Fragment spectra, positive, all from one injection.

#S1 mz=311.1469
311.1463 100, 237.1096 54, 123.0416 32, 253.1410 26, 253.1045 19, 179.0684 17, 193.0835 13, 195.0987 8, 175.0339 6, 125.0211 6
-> Ion C14H24NaO6+, likely [M+Na]+ of C14H24O6; structure open. Retention 8.4 min.
Fragment ions: 123.0416 = C5H8NaO2+; 125.0211 = C4H6NaO3+; 179.0684 = C8H12NaO3+; 193.0835 = C9H14NaO3+; 195.0987 = C9H16NaO3+; 237.1096 = C11H18NaO4+; 253.1045 = C11H18NaO5+; 253.1410 = C12H22NaO4+; 311.1463 = precursor

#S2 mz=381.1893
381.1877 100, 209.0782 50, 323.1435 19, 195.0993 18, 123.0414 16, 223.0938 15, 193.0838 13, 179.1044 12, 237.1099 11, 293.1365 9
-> Ion C18H30NaO7+, likely [M+Na]+ of C18H30O7; structure open. Retention 8.5 min.
Fragment ions: 123.0414 = C5H8NaO2+; 179.1044 = C9H16NaO2+; 193.0838 = C9H14NaO3+; 195.0993 = C9H16NaO3+; 209.0782 = C9H14NaO4+; 223.0938 = C10H16NaO4+; 237.1099 = C11H18NaO4+; 381.1877 = precursor

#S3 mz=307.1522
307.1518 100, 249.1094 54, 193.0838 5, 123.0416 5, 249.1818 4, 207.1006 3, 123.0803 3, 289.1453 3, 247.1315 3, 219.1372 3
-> Ion C15H24NaO5+, likely [M+Na]+ of C15H24O5; structure open. Retention 8.5 min.
Fragment ions: 123.0416 = C5H8NaO2+; 123.0803 = C8H11O+; 193.0838 = C9H14NaO3+; 207.1006 = C12H15O3+; 219.1372 = C14H19O2+; 247.1315 = C13H20NaO3+; 249.1094 = C12H18NaO4+; 307.1518 = precursor

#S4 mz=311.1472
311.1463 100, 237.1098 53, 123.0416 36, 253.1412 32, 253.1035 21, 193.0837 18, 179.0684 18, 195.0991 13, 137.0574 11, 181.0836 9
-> Ion C14H24NaO6+, likely [M+Na]+ of C14H24O6; structure open. Retention 8.5 min.
Fragment ions: 123.0416 = C5H8NaO2+; 137.0574 = C6H10NaO2+; 179.0684 = C8H12NaO3+; 181.0836 = C8H14NaO3+; 193.0837 = C9H14NaO3+; 195.0991 = C9H16NaO3+; 237.1098 = C11H18NaO4+; 253.1035 = C11H18NaO5+; 253.1412 = C12H22NaO4+; 311.1463 = precursor

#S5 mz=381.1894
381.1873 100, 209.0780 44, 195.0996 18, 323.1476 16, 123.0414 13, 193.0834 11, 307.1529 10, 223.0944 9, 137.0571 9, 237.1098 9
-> Ion C18H30NaO7+, likely [M+Na]+ of C18H30O7; structure open. Retention 8.6 min.
Fragment ions: 123.0414 = C5H8NaO2+; 137.0571 = C6H10NaO2+; 193.0834 = C9H14NaO3+; 195.0996 = C9H16NaO3+; 209.0780 = C9H14NaO4+; 223.0944 = C10H16NaO4+; 237.1098 = C11H18NaO4+; 381.1873 = precursor

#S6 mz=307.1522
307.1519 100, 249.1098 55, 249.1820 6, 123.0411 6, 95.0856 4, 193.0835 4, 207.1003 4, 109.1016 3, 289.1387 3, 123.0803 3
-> Ion C15H24NaO5+, likely [M+Na]+ of C15H24O5; structure open. Retention 8.6 min.
Fragment ions: 95.0856 = C7H11+; 109.1016 = C8H13+; 123.0411 = C5H8NaO2+; 123.0803 = C8H11O+; 193.0835 = C9H14NaO3+; 249.1098 = C12H18NaO4+; 307.1519 = precursor

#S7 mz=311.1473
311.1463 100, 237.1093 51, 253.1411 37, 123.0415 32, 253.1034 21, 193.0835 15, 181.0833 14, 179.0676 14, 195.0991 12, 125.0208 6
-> Ion C14H24NaO6+, likely [M+Na]+ of C14H24O6; structure open. Retention 8.6 min.
Fragment ions: 123.0415 = C5H8NaO2+; 125.0208 = C4H6NaO3+; 179.0676 = C8H12NaO3+; 181.0833 = C8H14NaO3+; 193.0835 = C9H14NaO3+; 195.0991 = C9H16NaO3+; 237.1093 = C11H18NaO4+; 253.1034 = C11H18NaO5+; 253.1411 = C12H22NaO4+; 311.1463 = precursor

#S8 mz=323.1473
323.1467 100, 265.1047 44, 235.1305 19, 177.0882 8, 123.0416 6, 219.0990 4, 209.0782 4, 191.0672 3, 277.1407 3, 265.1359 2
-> Ion C15H24NaO6+, likely [M+Na]+ of C15H24O6; structure open. Retention 8.6 min.
Fragment ions: 123.0416 = C5H8NaO2+; 177.0882 = C9H14NaO2+; 191.0672 = C9H12NaO3+; 209.0782 = C9H14NaO4+; 219.0990 = C11H16NaO3+; 235.1305 = C12H20NaO3+; 265.1047 = C12H18NaO5+; 277.1407 = C14H22NaO4+; 323.1467 = precursor

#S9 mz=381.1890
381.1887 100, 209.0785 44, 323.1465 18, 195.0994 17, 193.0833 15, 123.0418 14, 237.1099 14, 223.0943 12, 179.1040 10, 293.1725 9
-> Ion C18H30NaO7+, likely [M+Na]+ of C18H30O7; structure open. Retention 8.7 min.
Fragment ions: 123.0418 = C5H8NaO2+; 179.1040 = C9H16NaO2+; 193.0833 = C9H14NaO3+; 195.0994 = C9H16NaO3+; 209.0785 = C9H14NaO4+; 223.0943 = C10H16NaO4+; 237.1099 = C11H18NaO4+; 293.1725 = C15H26NaO4+; 323.1465 = C15H24NaO6+; 381.1887 = precursor

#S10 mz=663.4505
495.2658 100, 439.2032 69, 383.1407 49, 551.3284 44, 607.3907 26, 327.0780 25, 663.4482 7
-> Ion formula C42H64O4P+; adduct and structure open. Likely class: Organic phosphoric acids and derivatives. Retention 8.7 min.
Fragment ions: 327.0780 = C18H16O4P+; 383.1407 = C22H24O4P+; 439.2032 = C26H32O4P+; 495.2658 = C30H40O4P+; 551.3284 = C34H48O4P+; 607.3907 = C38H56O4P+; 663.4482 = precursor

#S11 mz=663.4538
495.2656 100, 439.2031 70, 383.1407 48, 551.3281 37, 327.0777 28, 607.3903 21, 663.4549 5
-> No annotation. Retention 8.7 min.

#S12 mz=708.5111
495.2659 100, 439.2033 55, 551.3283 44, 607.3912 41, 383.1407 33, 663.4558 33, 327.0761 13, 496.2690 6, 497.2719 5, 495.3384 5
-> No annotation. Retention 8.7 min.

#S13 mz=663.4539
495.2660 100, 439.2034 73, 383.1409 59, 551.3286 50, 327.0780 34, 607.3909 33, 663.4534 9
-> Unassigned. Retention 8.8 min.

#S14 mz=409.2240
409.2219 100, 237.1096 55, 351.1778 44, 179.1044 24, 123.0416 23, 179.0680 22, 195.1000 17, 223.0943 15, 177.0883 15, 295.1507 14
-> Not annotated. Retention 8.8 min.

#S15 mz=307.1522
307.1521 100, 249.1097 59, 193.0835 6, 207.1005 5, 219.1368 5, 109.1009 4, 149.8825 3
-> Ion C15H24NaO5+, likely [M+Na]+ of C15H24O5; structure open. Retention 8.8 min.
Fragment ions: 109.1009 = C8H13+; 193.0835 = C9H14NaO3+; 207.1005 = C12H15O3+; 249.1097 = C12H18NaO4+; 307.1521 = precursor

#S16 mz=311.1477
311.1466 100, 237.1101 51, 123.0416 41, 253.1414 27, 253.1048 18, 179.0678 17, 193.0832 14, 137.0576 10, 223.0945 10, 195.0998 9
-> Ion C14H24NaO6+, likely [M+Na]+ of C14H24O6; structure open. Retention 8.8 min.
Fragment ions: 123.0416 = C5H8NaO2+; 137.0576 = C6H10NaO2+; 179.0678 = C8H12NaO3+; 193.0832 = C9H14NaO3+; 195.0998 = C9H16NaO3+; 223.0945 = C10H16NaO4+; 237.1101 = C11H18NaO4+; 253.1048 = C11H18NaO5+; 253.1414 = C12H22NaO4+; 311.1466 = precursor

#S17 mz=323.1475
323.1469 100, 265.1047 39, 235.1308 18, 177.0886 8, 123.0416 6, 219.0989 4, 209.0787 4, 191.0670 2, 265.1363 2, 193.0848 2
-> Ion C15H24NaO6+, likely [M+Na]+ of C15H24O6; structure open. Retention 8.8 min.
Fragment ions: 123.0416 = C5H8NaO2+; 177.0886 = C9H14NaO2+; 191.0670 = C9H12NaO3+; 193.0848 = C11H13O3+; 209.0787 = C9H14NaO4+; 219.0989 = C11H16NaO3+; 235.1308 = C12H20NaO3+; 265.1047 = C12H18NaO5+; 323.1469 = precursor

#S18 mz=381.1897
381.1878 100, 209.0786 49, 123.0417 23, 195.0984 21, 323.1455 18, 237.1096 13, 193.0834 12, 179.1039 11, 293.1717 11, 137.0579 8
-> Ion C18H30NaO7+, likely [M+Na]+ of C18H30O7; structure open. Retention 8.9 min.
Fragment ions: 123.0417 = C5H8NaO2+; 137.0579 = C6H10NaO2+; 179.1039 = C9H16NaO2+; 193.0834 = C9H14NaO3+; 195.0984 = C9H16NaO3+; 209.0786 = C9H14NaO4+; 237.1096 = C11H18NaO4+; 293.1717 = C15H26NaO4+; 323.1455 = C15H24NaO6+; 381.1878 = precursor

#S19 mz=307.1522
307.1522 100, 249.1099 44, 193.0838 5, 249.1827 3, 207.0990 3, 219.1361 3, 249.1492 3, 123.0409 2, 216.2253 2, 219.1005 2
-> Ion C15H24NaO5+, likely [M+Na]+ of C15H24O5; structure open. Retention 8.9 min.
Fragment ions: 123.0409 = C5H8NaO2+; 193.0838 = C9H14NaO3+; 207.0990 = C10H16NaO3+; 219.1361 = C12H20NaO2+; 249.1099 = C12H18NaO4+; 249.1492 = C15H21O3+; 307.1522 = precursor

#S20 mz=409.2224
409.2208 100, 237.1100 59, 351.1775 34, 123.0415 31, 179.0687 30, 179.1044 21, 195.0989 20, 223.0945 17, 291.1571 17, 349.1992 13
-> Unassigned. Retention 8.9 min.

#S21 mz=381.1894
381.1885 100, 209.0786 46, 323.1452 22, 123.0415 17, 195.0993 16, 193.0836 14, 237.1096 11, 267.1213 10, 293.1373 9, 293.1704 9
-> Ion C18H30NaO7+, likely [M+Na]+ of C18H30O7; structure open. Retention 8.9 min.
Fragment ions: 123.0415 = C5H8NaO2+; 193.0836 = C9H14NaO3+; 195.0993 = C9H16NaO3+; 209.0786 = C9H14NaO4+; 237.1096 = C11H18NaO4+; 293.1704 = C15H26NaO4+; 323.1452 = C15H24NaO6+; 381.1885 = precursor

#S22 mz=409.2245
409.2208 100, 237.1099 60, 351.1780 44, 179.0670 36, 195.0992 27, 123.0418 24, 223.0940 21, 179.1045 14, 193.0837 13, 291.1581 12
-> Not annotated. Retention 9.0 min.

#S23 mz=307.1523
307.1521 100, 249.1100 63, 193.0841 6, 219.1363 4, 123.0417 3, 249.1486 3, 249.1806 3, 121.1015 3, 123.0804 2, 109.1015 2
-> Ion C15H24NaO5+, likely [M+Na]+ of C15H24O5; structure open. Retention 9.0 min.
Fragment ions: 123.0417 = C5H8NaO2+; 193.0841 = C9H14NaO3+; 219.1363 = C12H20NaO2+; 249.1100 = C12H18NaO4+; 249.1486 = C15H21O3+; 307.1521 = precursor

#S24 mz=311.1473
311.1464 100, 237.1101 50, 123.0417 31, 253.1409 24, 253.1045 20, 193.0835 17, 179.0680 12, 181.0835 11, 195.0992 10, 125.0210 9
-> Ion C14H24NaO6+, likely [M+Na]+ of C14H24O6; structure open. Retention 9.0 min.
Fragment ions: 123.0417 = C5H8NaO2+; 125.0210 = C4H6NaO3+; 179.0680 = C8H12NaO3+; 181.0835 = C8H14NaO3+; 193.0835 = C9H14NaO3+; 195.0992 = C9H16NaO3+; 237.1101 = C11H18NaO4+; 253.1045 = C11H18NaO5+; 253.1409 = C12H22NaO4+; 311.1464 = precursor

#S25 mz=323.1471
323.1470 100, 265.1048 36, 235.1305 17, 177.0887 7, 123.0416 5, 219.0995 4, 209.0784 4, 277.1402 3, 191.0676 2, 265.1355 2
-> Ion C15H24NaO6+, likely [M+Na]+ of C15H24O6; structure open. Retention 9.0 min.
Fragment ions: 123.0416 = C5H8NaO2+; 177.0887 = C9H14NaO2+; 191.0676 = C9H12NaO3+; 209.0784 = C9H14NaO4+; 219.0995 = C11H16NaO3+; 235.1305 = C12H20NaO3+; 265.1048 = C12H18NaO5+; 277.1402 = C14H22NaO4+; 323.1470 = precursor

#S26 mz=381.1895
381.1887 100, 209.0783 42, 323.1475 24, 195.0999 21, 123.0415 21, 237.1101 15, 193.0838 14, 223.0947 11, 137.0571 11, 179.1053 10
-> Ion C18H30NaO7+, likely [M+Na]+ of C18H30O7; structure open. Retention 9.0 min.
Fragment ions: 123.0415 = C5H8NaO2+; 137.0571 = C6H10NaO2+; 179.1053 = C9H16NaO2+; 193.0838 = C9H14NaO3+; 195.0999 = C9H16NaO3+; 209.0783 = C9H14NaO4+; 223.0947 = C10H16NaO4+; 237.1101 = C11H18NaO4+; 381.1887 = precursor

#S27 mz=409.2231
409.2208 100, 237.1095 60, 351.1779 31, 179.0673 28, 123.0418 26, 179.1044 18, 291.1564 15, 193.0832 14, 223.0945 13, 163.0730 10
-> Unassigned. Retention 9.1 min.

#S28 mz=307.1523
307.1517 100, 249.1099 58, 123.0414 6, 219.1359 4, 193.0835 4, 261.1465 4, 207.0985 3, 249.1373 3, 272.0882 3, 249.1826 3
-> Ion C15H24NaO5+, likely [M+Na]+ of C15H24O5; structure open. Retention 9.1 min.
Fragment ions: 123.0414 = C5H8NaO2+; 193.0835 = C9H14NaO3+; 207.0985 = C10H16NaO3+; 219.1359 = C12H20NaO2+; 249.1099 = C12H18NaO4+; 261.1465 = C14H22NaO3+; 307.1517 = precursor

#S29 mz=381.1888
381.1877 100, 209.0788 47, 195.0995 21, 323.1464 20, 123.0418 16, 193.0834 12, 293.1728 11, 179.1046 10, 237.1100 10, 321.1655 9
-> Ion C18H30NaO7+, likely [M+Na]+ of C18H30O7; structure open. Retention 9.1 min.
Fragment ions: 123.0418 = C5H8NaO2+; 179.1046 = C9H16NaO2+; 193.0834 = C9H14NaO3+; 195.0995 = C9H16NaO3+; 209.0788 = C9H14NaO4+; 237.1100 = C11H18NaO4+; 293.1728 = C15H26NaO4+; 321.1655 = C16H26NaO5+; 323.1464 = C15H24NaO6+; 381.1877 = precursor

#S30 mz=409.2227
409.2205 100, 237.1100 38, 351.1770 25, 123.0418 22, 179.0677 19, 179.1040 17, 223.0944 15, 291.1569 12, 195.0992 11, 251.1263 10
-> Unassigned. Retention 9.1 min.

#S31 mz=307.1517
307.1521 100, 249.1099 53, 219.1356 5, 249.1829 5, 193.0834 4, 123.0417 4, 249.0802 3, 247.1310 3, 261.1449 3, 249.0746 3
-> Ion C15H24NaO5+, likely [M+Na]+ of C15H24O5; structure open. Retention 9.2 min.
Fragment ions: 123.0417 = C5H8NaO2+; 193.0834 = C9H14NaO3+; 219.1356 = C12H20NaO2+; 247.1310 = C13H20NaO3+; 249.0746 = C11H14NaO5+; 249.1099 = C12H18NaO4+; 261.1449 = C14H22NaO3+; 307.1521 = precursor

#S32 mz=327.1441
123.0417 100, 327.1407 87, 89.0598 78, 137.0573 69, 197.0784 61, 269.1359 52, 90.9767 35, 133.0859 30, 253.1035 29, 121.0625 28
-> Unknown. Retention 9.2 min.

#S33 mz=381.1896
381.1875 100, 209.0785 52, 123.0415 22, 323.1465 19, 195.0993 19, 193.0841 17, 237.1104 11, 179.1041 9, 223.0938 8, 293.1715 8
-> Ion C18H30NaO7+, likely [M+Na]+ of C18H30O7; structure open. Retention 9.2 min.
Fragment ions: 123.0415 = C5H8NaO2+; 179.1041 = C9H16NaO2+; 193.0841 = C9H14NaO3+; 195.0993 = C9H16NaO3+; 209.0785 = C9H14NaO4+; 223.0938 = C10H16NaO4+; 237.1104 = C11H18NaO4+; 293.1715 = C15H26NaO4+; 323.1465 = C15H24NaO6+; 381.1875 = precursor

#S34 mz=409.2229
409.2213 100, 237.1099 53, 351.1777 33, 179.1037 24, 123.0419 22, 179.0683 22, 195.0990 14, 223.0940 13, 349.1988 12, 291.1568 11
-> Not annotated. Retention 9.2 min.

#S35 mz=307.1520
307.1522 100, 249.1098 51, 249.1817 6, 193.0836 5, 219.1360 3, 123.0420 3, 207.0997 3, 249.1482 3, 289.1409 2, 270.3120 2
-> Ion C15H24NaO5+, likely [M+Na]+ of C15H24O5; structure open. Retention 9.3 min.
Fragment ions: 123.0420 = C5H8NaO2+; 193.0836 = C9H14NaO3+; 207.0997 = C10H16NaO3+; 219.1360 = C12H20NaO2+; 249.1098 = C12H18NaO4+; 249.1482 = C15H21O3+; 289.1409 = C15H22NaO4+; 307.1522 = precursor

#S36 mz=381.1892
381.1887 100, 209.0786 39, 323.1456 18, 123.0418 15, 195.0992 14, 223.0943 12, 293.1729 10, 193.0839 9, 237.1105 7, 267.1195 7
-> Ion C18H30NaO7+, likely [M+Na]+ of C18H30O7; structure open. Retention 9.3 min.
Fragment ions: 123.0418 = C5H8NaO2+; 193.0839 = C9H14NaO3+; 195.0992 = C9H16NaO3+; 209.0786 = C9H14NaO4+; 223.0943 = C10H16NaO4+; 237.1105 = C11H18NaO4+; 267.1195 = C12H20NaO5+; 323.1456 = C15H24NaO6+; 381.1887 = precursor

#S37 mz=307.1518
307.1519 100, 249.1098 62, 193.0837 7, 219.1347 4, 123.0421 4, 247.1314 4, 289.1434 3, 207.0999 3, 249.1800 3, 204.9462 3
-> Ion C15H24NaO5+, likely [M+Na]+ of C15H24O5; structure open. Retention 9.3 min.
Fragment ions: 123.0421 = C5H8NaO2+; 193.0837 = C9H14NaO3+; 207.0999 = C10H16NaO3+; 219.1347 = C12H20NaO2+; 247.1314 = C13H20NaO3+; 249.1098 = C12H18NaO4+; 307.1519 = precursor

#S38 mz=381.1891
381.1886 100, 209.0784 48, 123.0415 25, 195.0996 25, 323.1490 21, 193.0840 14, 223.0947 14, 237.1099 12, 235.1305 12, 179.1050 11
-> Ion C18H30NaO7+, likely [M+Na]+ of C18H30O7; structure open. Retention 9.4 min.
Fragment ions: 123.0415 = C5H8NaO2+; 179.1050 = C9H16NaO2+; 193.0840 = C9H14NaO3+; 195.0996 = C9H16NaO3+; 209.0784 = C9H14NaO4+; 223.0947 = C10H16NaO4+; 235.1305 = C12H20NaO3+; 237.1099 = C11H18NaO4+; 381.1886 = precursor

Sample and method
Instrument: Q Exactive
Run type: blank
Project: Homechem LCMS data
Keywords: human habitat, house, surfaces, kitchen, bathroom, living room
